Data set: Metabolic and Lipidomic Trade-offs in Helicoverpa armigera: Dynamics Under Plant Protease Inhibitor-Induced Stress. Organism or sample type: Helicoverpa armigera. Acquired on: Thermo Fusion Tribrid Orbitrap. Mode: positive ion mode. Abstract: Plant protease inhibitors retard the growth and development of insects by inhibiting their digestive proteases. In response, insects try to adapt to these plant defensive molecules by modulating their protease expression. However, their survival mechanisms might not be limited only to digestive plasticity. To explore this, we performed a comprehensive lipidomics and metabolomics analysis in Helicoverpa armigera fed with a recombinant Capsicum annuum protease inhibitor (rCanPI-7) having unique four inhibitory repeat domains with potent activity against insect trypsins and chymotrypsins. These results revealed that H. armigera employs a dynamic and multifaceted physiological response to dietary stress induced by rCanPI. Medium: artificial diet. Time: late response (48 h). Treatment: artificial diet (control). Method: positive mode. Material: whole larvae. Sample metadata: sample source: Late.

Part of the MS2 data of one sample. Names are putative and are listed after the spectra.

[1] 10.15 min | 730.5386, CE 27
184.0719(100) <C5H15NO4P+>
[2] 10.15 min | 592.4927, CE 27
81.0695(15) <C6H9+> / 95.0850(17) <C7H11+> / 97.1006(25) <C7H13+> / 99.0798(16) <C6H11O+> / 107.0848(15) <C8H11+> / 109.1005(15) <C8H13+> / 125.0952(46) <C8H13O+> / 149.1313(14) <C11H17+> / 151.1107(15) <C10H15O+> / 161.1314(20) <C12H17+> / 163.1104(14) <C11H15O+> / 171.1003(24) <C9H15O3+> / 189.1107(58) <C9H17O4+> / 259.2036(16) / 275.1984(43) / 277.2141(100) / 293.2087(88) / 295.2245(33)
[3] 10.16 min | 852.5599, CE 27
95.0850(3) / 575.4990(100) <C37H67O4+>

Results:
1 (730.5386): Ion formula C40H77NO8P+; adduct and structure open. Confidence 1.00.
2 (592.4927): Ion formula C34H67NNaO5+; adduct and structure open. Another ion of the same compound would help confirm this.
3 (852.5599): Fragments are those of a phosphatidylinositol. Mass fits PI 34:2, C43H79O13P, as [M+NH4]+.
